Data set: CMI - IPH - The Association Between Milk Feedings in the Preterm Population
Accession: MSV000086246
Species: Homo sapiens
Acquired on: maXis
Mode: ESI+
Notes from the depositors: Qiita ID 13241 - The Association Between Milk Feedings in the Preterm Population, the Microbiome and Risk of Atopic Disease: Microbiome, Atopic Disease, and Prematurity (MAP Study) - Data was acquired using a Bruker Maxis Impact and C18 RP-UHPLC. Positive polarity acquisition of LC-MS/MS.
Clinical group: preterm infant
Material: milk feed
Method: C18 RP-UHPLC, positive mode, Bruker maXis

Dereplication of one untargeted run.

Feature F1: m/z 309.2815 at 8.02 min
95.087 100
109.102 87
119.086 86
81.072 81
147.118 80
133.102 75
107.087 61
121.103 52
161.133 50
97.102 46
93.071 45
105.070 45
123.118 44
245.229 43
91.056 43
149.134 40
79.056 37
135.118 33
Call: Lipid FA 18:2 ethyl ester (C20H36O2, [M+H]+), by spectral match. Double-bond position and branching are not determined.
Fragment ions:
  245.229 = C18H29+ (C2H8O2 lost)
  161.133 = C12H17+ (C8H20O2 lost)
  149.134 = C11H17+ (C9H20O2 lost)
  147.118 = C11H15+ (C9H22O2 lost)
  135.118 = C10H15+ (C10H22O2 lost)
  133.102 = C10H13+ (C10H24O2 lost)
  123.118 = C9H15+ (C11H22O2 lost)
  121.103 = C9H13+ (C11H24O2 lost)
  119.086 = C9H11+ (C11H26O2 lost)
  109.102 = C8H13+
  107.087 = C8H11+
  105.070 = C8H9+
  97.102 = C7H13+
  95.087 = C7H11+
  93.071 = C7H9+
  91.056 = C7H7+
  81.072 = C6H9+
  79.056 = C6H7+

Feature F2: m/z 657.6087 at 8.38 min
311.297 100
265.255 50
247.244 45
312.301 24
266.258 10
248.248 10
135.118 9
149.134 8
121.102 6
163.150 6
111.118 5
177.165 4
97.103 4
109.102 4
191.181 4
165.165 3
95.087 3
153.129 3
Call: Composition C40H81O6+; not identified further.
Fragment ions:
  311.297 = C20H39O2+
  265.255 = C18H33O+
  247.244 = C18H31+
  177.165 = C13H21+
  163.150 = C12H19+
  149.134 = C11H17+
  135.118 = C10H15+
  121.102 = C9H13+
  111.118 = C8H15+
  97.103 = C7H13+

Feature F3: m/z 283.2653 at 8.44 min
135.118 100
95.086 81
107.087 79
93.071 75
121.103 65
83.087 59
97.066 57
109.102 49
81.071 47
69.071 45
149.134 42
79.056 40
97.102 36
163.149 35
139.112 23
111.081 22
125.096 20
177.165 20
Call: C18H35O2+; most likely C18H34O2 as [M+H]+. No structure assigned.
Fragment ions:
  149.134 = C11H17+ (C7H18O2 lost)
  139.112 = C9H15O+ (C9H20O lost)
  135.118 = C10H15+ (C8H20O2 lost)
  125.096 = C8H13O+ (C10H22O lost)
  121.103 = C9H13+ (C9H22O2 lost)
  111.081 = C7H11O+ (C11H24O lost)
  109.102 = C8H13+ (C10H22O2 lost)
  107.087 = C8H11+ (C10H24O2 lost)
  97.102 = C7H13+ (C11H22O2 lost)
  97.066 = C6H9O+ (C12H26O lost)
  95.086 = C7H11+ (C11H24O2 lost)
  93.071 = C7H9+ (C11H26O2 lost)
  83.087 = C6H11+
  81.071 = C6H9+
  79.056 = C6H7+
  69.071 = C5H9+
